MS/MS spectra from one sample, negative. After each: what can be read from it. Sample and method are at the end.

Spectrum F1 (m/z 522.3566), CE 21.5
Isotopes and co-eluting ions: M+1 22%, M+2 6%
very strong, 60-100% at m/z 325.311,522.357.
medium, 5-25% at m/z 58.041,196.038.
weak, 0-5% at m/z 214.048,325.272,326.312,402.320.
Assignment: Level 3: LPE 21:0 | C26H54NO7P | [M-H]-. Eluted at 8.5 min.
Peak formulas, by exact mass: 522.357: C26H53NO7P- (precursor); 325.311: C21H41O2-; 196.038: C5H11NO5P-

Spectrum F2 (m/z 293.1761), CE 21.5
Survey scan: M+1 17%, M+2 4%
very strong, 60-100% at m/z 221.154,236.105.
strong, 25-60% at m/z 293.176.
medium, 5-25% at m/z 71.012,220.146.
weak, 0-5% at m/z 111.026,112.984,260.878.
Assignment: Ion C17H25O4-, likely [M-H]- of C17H26O4; structure open. Eluted at 9.1 min.
Ranked candidates for C17H26O4 [M-H]-: CC(C)(C)C1=CC(O)(CCC(=O)O)C=C(C(C)(C)C)C1=O, p=37%; CCOC(=O)C1=CC(O)(C(C)(C)C)C(=O)C(C(C)(C)C)=C1, p=4%; (3,5-ditert-butyl-4-hydroxyphenyl) 3-hydroxypropanoate, CC(C)(C)c1cc(OC(=O)CCO)cc(C(C)(C)C)c1O, p=4%; something else, p=55%
Peak formulas, by exact mass: 293.176: C17H25O4- (precursor); 236.105: C13H16O4-•; 221.154: C14H21O2- (C3H4O2 lost)

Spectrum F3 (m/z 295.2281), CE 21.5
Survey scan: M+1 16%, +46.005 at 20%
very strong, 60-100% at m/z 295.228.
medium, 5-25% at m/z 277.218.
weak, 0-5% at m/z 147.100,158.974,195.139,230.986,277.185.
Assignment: Ion formula C18H31O3-; adduct and structure open. Class: Fatty Acyls. Eluted at 7.8 min.
Peak formulas, by exact mass: 295.228: C18H31O3- (precursor); 277.218: C18H29O2- (H2O lost); 195.139: C12H19O2-

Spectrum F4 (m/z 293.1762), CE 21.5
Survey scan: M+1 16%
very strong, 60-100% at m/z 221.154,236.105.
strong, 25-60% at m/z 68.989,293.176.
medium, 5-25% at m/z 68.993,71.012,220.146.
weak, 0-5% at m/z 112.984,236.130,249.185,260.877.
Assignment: Ion C17H25O4-, likely [M-H]- of C17H26O4; structure open. Eluted at 9.7 min.
Ranked candidates for C17H26O4 [M-H]-: CC(C)(C)C1=CC(O)(CCC(=O)O)C=C(C(C)(C)C)C1=O, p=36%; CCOC(=O)C1=CC(O)(C(C)(C)C)C(=O)C(C(C)(C)C)=C1, p=4%; (3,5-ditert-butyl-4-hydroxyphenyl) 3-hydroxypropanoate, CC(C)(C)c1cc(OC(=O)CCO)cc(C(C)(C)C)c1O, p=4%; something else, p=56%
Peak formulas, by exact mass: 293.176: C17H25O4- (precursor); 236.105: C13H16O4-•; 221.154: C14H21O2- (C3H4O2 lost)

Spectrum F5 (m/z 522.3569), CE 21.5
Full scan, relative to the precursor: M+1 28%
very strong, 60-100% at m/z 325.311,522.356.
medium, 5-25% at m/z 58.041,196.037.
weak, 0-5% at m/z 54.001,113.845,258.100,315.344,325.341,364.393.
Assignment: LPE 21:0, C26H54NO7P, [M-H]-; lysophosphatidylethanolamine by its class-specific fragments. The spectrum gives chain length, not branching or attachment site. Eluted at 8.1 min.
Peak formulas, by exact mass: 522.356: C26H53NO7P- (precursor); 325.311: C21H41O2-; 196.037: C5H11NO5P-

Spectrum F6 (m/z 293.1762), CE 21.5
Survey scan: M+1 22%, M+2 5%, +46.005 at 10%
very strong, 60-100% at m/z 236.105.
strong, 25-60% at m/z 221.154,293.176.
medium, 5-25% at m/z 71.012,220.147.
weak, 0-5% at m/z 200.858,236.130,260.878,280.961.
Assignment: Ion formula C17H25O4-; adduct and structure open. Eluted at 8.0 min.
Peak formulas, by exact mass: 293.176: C17H25O4- (precursor); 236.105: C13H16O4-•; 221.154: C14H21O2- (C3H4O2 lost)

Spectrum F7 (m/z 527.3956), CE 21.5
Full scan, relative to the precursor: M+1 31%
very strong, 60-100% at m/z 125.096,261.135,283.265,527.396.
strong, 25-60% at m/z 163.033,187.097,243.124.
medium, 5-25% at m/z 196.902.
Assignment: Ion formula C30H55O7-; adduct and structure open. Class: Glycerolipids. Eluted at 8.7 min.
Peak formulas, by exact mass: 527.396: C30H55O7- (precursor); 283.265: C18H35O2-; 261.135: C12H21O6-; 243.124: C12H19O5-; 187.097: C9H15O4-

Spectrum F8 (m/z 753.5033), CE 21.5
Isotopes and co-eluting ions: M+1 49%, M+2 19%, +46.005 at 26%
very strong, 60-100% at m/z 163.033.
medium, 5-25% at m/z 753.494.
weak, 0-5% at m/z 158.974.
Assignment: No annotation. Eluted at 8.5 min.

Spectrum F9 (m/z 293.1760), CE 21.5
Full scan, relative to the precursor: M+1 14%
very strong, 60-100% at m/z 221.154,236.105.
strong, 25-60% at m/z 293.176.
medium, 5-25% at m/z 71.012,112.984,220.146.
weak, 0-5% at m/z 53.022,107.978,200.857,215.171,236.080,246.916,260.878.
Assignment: Ion C17H25O4-, likely [M-H]- of C17H26O4; structure open. Eluted at 8.8 min.
Ranked candidates for C17H26O4 [M-H]-: CC(C)(C)C1=CC(O)(CCC(=O)O)C=C(C(C)(C)C)C1=O, p=37%; CCOC(=O)C1=CC(O)(C(C)(C)C)C(=O)C(C(C)(C)C)=C1, p=4%; (3,5-ditert-butyl-4-hydroxyphenyl) 3-hydroxypropanoate, CC(C)(C)c1cc(OC(=O)CCO)cc(C(C)(C)C)c1O, p=4%; something else, p=55%
Peak formulas, by exact mass: 293.176: C17H25O4- (precursor); 236.105: C13H16O4-•; 221.154: C14H21O2- (C3H4O2 lost)

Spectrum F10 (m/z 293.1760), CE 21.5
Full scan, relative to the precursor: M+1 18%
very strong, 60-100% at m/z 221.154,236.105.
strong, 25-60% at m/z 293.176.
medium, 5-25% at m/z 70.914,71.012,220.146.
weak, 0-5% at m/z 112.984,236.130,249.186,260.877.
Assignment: Ion C17H25O4-, likely [M-H]- of C17H26O4; structure open. Eluted at 9.5 min.
Ranked candidates for C17H26O4 [M-H]-: CC(C)(C)C1=CC(O)(CCC(=O)O)C=C(C(C)(C)C)C1=O, p=37%; CCOC(=O)C1=CC(O)(C(C)(C)C)C(=O)C(C(C)(C)C)=C1, p=4%; (3,5-ditert-butyl-4-hydroxyphenyl) 3-hydroxypropanoate, CC(C)(C)c1cc(OC(=O)CCO)cc(C(C)(C)C)c1O, p=4%; something else, p=55%
Peak formulas, by exact mass: 293.176: C17H25O4- (precursor); 236.105: C13H16O4-•; 221.154: C14H21O2- (C3H4O2 lost)

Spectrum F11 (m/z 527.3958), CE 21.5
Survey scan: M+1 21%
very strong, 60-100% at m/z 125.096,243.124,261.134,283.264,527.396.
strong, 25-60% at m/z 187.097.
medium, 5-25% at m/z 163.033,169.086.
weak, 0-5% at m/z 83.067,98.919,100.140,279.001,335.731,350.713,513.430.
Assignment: Ion formula C30H55O7-; adduct and structure open. Class: Glycerolipids. Eluted at 8.9 min.
Peak formulas, by exact mass: 527.396: C30H55O7- (precursor); 283.264: C18H35O2-; 261.134: C12H21O6-; 243.124: C12H19O5-; 187.097: C9H15O4-; 169.086: C9H13O3-

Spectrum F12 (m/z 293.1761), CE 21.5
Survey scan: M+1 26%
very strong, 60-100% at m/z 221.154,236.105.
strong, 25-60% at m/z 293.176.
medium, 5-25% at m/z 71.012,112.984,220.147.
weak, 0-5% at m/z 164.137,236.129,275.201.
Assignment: Ion C17H25O4-, likely [M-H]- of C17H26O4; structure open. Eluted at 9.3 min.
Ranked candidates for C17H26O4 [M-H]-: CC(C)(C)C1=CC(O)(CCC(=O)O)C=C(C(C)(C)C)C1=O, p=37%; CCOC(=O)C1=CC(O)(C(C)(C)C)C(=O)C(C(C)(C)C)=C1, p=4%; (3,5-ditert-butyl-4-hydroxyphenyl) 3-hydroxypropanoate, CC(C)(C)c1cc(OC(=O)CCO)cc(C(C)(C)C)c1O, p=4%; something else, p=55%
Peak formulas, by exact mass: 293.176: C17H25O4- (precursor); 236.105: C13H16O4-•; 221.154: C14H21O2- (C3H4O2 lost)

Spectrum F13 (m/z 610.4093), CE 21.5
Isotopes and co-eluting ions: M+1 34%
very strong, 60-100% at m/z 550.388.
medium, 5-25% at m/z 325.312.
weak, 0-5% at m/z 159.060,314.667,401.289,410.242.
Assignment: Level 3: LPC 21:0 | C29H60NO7P | [M+HCOO]-. Branching and the place of the chain on the backbone are not determined. Eluted at 8.0 min.
Peak formulas, by exact mass: 550.388: C28H57NO7P- (C2H4O2 lost); 325.312: C21H41O2-

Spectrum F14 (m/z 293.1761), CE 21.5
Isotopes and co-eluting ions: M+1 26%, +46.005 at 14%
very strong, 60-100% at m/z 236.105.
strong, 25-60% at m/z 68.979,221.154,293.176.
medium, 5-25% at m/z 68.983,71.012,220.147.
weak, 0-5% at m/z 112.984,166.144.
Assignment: Ion C17H25O4-, likely [M-H]- of C17H26O4; structure open. Eluted at 7.8 min.
Ranked candidates for C17H26O4 [M-H]-: CC(C)(C)C1=CC(O)(CCC(=O)O)C=C(C(C)(C)C)C1=O, p=36%; CCOC(=O)C1=CC(O)(C(C)(C)C)C(=O)C(C(C)(C)C)=C1, p=4%; (3,5-ditert-butyl-4-hydroxyphenyl) 3-hydroxypropanoate, CC(C)(C)c1cc(OC(=O)CCO)cc(C(C)(C)C)c1O, p=4%; something else, p=56%
Peak formulas, by exact mass: 293.176: C17H25O4- (precursor); 236.105: C13H16O4-•; 221.154: C14H21O2- (C3H4O2 lost)

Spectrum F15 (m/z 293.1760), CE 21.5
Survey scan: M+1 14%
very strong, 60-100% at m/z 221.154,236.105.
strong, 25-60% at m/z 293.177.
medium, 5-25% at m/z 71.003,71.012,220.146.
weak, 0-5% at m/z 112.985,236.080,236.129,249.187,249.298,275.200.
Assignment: Ion C17H25O4-, likely [M-H]- of C17H26O4; structure open. Eluted at 7.6 min.
Ranked candidates for C17H26O4 [M-H]-: CC(C)(C)C1=CC(O)(CCC(=O)O)C=C(C(C)(C)C)C1=O, p=36%; CCOC(=O)C1=CC(O)(C(C)(C)C)C(=O)C(C(C)(C)C)=C1, p=4%; (3,5-ditert-butyl-4-hydroxyphenyl) 3-hydroxypropanoate, CC(C)(C)c1cc(OC(=O)CCO)cc(C(C)(C)C)c1O, p=4%; something else, p=56%
Peak formulas, by exact mass: 293.177: C17H25O4- (precursor); 236.105: C13H16O4-•; 221.154: C14H21O2- (C3H4O2 lost)

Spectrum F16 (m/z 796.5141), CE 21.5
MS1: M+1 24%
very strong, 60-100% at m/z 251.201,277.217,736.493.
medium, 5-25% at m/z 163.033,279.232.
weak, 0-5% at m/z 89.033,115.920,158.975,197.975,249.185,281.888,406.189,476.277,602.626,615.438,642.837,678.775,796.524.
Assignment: Level 3: PC 16:2_18:3 | C42H74NO8P | [M+HCOO]-. Eluted at 9.7 min.
Peak formulas, by exact mass: 736.493: C41H71NO8P- (C2H4O2 lost); 279.232: C18H31O2-; 277.217: C18H29O2-; 251.201: C16H27O2-; 249.185: C16H25O2-

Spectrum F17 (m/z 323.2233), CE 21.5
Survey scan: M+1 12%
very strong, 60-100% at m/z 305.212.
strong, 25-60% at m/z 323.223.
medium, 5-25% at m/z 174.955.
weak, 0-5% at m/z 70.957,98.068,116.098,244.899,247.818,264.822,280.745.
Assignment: Ion formula C19H31O4-; adduct and structure open. Eluted at 7.7 min.
Peak formulas, by exact mass: 323.223: C19H31O4- (precursor); 305.212: C19H29O3- (H2O lost)

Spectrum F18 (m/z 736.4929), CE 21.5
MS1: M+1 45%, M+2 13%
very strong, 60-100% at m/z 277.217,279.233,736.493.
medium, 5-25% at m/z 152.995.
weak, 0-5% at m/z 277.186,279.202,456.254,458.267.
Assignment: Ion C41H71NO8P-, likely [M-H]- of C41H72NO8P; structure open. Eluted at 9.2 min.
Peak formulas, by exact mass: 736.493: C41H71NO8P- (precursor); 458.267: C23H41NO6P-; 279.233: C18H31O2-; 277.217: C18H29O2-

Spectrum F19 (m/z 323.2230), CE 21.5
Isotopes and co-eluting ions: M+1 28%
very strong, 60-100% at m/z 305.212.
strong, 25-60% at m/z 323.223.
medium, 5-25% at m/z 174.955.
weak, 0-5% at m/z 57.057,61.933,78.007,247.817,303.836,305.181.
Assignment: Ion formula C19H31O4-; adduct and structure open. Eluted at 8.9 min.
Peak formulas, by exact mass: 323.223: C19H31O4- (precursor); 305.212: C19H29O3- (H2O lost)

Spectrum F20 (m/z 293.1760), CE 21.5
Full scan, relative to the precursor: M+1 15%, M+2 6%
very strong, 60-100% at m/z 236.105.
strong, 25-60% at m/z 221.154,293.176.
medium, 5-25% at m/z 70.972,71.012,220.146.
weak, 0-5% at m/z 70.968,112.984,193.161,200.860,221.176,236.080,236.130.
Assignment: Ion C17H25O4-, likely [M-H]- of C17H26O4; structure open. Eluted at 8.4 min.
Ranked candidates for C17H26O4 [M-H]-: CC(C)(C)C1=CC(O)(CCC(=O)O)C=C(C(C)(C)C)C1=O, p=36%; CCOC(=O)C1=CC(O)(C(C)(C)C)C(=O)C(C(C)(C)C)=C1, p=4%; (3,5-ditert-butyl-4-hydroxyphenyl) 3-hydroxypropanoate, CC(C)(C)c1cc(OC(=O)CCO)cc(C(C)(C)C)c1O, p=4%; something else, p=56%
Peak formulas, by exact mass: 293.176: C17H25O4- (precursor); 236.105: C13H16O4-•; 221.154: C14H21O2- (C3H4O2 lost)

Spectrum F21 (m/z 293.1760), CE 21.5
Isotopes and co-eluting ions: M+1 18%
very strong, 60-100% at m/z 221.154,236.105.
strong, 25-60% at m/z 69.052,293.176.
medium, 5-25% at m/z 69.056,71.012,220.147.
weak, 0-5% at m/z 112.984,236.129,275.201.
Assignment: Ion C17H25O4-, likely [M-H]- of C17H26O4; structure open. Eluted at 8.6 min.
Ranked candidates for C17H26O4 [M-H]-: CC(C)(C)C1=CC(O)(CCC(=O)O)C=C(C(C)(C)C)C1=O, p=36%; CCOC(=O)C1=CC(O)(C(C)(C)C)C(=O)C(C(C)(C)C)=C1, p=4%; (3,5-ditert-butyl-4-hydroxyphenyl) 3-hydroxypropanoate, CC(C)(C)c1cc(OC(=O)CCO)cc(C(C)(C)C)c1O, p=4%; something else, p=56%
Peak formulas, by exact mass: 293.176: C17H25O4- (precursor); 236.105: C13H16O4-•; 221.154: C14H21O2- (C3H4O2 lost)

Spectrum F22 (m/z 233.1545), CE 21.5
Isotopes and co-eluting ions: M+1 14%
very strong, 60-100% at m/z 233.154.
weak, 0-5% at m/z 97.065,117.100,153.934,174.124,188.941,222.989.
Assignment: Unassigned. Eluted at 9.4 min.

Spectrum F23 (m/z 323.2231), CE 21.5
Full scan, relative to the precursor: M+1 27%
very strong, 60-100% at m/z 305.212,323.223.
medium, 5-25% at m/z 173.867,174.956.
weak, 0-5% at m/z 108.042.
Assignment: Ion formula C19H31O4-; adduct and structure open. Eluted at 8.7 min.
Peak formulas, by exact mass: 323.223: C19H31O4- (precursor); 305.212: C19H29O3- (H2O lost)

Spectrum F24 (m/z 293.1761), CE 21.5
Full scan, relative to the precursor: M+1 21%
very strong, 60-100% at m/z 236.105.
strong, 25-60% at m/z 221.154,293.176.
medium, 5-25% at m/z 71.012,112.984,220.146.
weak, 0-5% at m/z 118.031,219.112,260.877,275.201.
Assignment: Ion C17H25O4-, likely [M-H]- of C17H26O4; structure open. Eluted at 8.2 min.
Ranked candidates for C17H26O4 [M-H]-: CC(C)(C)C1=CC(O)(CCC(=O)O)C=C(C(C)(C)C)C1=O, p=37%; CCOC(=O)C1=CC(O)(C(C)(C)C)C(=O)C(C(C)(C)C)=C1, p=4%; (3,5-ditert-butyl-4-hydroxyphenyl) 3-hydroxypropanoate, CC(C)(C)c1cc(OC(=O)CCO)cc(C(C)(C)C)c1O, p=4%; something else, p=55%
Peak formulas, by exact mass: 293.176: C17H25O4- (precursor); 236.105: C13H16O4-•; 221.154: C14H21O2- (C3H4O2 lost)

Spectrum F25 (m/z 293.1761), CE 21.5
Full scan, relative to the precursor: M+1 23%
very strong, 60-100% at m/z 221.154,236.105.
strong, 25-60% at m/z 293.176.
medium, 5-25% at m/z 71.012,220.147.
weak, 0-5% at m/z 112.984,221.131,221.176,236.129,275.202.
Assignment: Ion C17H25O4-, likely [M-H]- of C17H26O4; structure open. Eluted at 7.5 min.
Ranked candidates for C17H26O4 [M-H]-: CC(C)(C)C1=CC(O)(CCC(=O)O)C=C(C(C)(C)C)C1=O, p=37%; CCOC(=O)C1=CC(O)(C(C)(C)C)C(=O)C(C(C)(C)C)=C1, p=4%; (3,5-ditert-butyl-4-hydroxyphenyl) 3-hydroxypropanoate, CC(C)(C)c1cc(OC(=O)CCO)cc(C(C)(C)C)c1O, p=4%; something else, p=55%
Peak formulas, by exact mass: 293.176: C17H25O4- (precursor); 236.105: C13H16O4-•; 221.154: C14H21O2- (C3H4O2 lost)

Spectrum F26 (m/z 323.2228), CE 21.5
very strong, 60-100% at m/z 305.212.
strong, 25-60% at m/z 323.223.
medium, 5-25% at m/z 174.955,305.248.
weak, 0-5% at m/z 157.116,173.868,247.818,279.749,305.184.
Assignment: Ion formula C19H31O4-; adduct and structure open. Eluted at 7.9 min.
Peak formulas, by exact mass: 323.223: C19H31O4- (precursor); 305.212: C19H29O3- (H2O lost)

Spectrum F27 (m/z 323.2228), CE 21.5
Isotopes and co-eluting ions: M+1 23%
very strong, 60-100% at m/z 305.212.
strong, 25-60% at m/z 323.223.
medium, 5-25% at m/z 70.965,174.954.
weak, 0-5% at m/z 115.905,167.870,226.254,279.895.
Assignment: Ion formula C19H31O4-; adduct and structure open. Eluted at 9.4 min.
Peak formulas, by exact mass: 323.223: C19H31O4- (precursor); 305.212: C19H29O3- (H2O lost)

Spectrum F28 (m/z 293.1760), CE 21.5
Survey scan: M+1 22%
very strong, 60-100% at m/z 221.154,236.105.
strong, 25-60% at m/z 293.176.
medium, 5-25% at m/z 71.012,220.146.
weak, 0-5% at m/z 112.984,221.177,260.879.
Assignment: Ion C17H25O4-, likely [M-H]- of C17H26O4; structure open. Eluted at 8.9 min.
Ranked candidates for C17H26O4 [M-H]-: CC(C)(C)C1=CC(O)(CCC(=O)O)C=C(C(C)(C)C)C1=O, p=37%; CCOC(=O)C1=CC(O)(C(C)(C)C)C(=O)C(C(C)(C)C)=C1, p=4%; (3,5-ditert-butyl-4-hydroxyphenyl) 3-hydroxypropanoate, CC(C)(C)c1cc(OC(=O)CCO)cc(C(C)(C)C)c1O, p=4%; something else, p=55%
Peak formulas, by exact mass: 293.176: C17H25O4- (precursor); 236.105: C13H16O4-•; 221.154: C14H21O2- (C3H4O2 lost)

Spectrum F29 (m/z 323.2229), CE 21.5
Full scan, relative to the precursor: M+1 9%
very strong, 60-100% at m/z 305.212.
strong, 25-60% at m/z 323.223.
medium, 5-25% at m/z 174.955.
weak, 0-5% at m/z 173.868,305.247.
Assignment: Ion formula C19H31O4-; adduct and structure open. Eluted at 7.3 min.
Peak formulas, by exact mass: 323.223: C19H31O4- (precursor); 305.212: C19H29O3- (H2O lost)

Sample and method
Source: Solanum lycopersicum
Instrument: Thermo Q Exactive Plus Orbitrap
Study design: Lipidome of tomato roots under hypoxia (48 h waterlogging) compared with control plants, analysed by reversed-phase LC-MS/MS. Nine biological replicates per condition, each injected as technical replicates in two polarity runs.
Method: C30 reversed phase, negative mode
Material: roots
Strain: Moneymaker
Extract: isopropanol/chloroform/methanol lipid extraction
Treatment: control (no waterlogging)
Dataset: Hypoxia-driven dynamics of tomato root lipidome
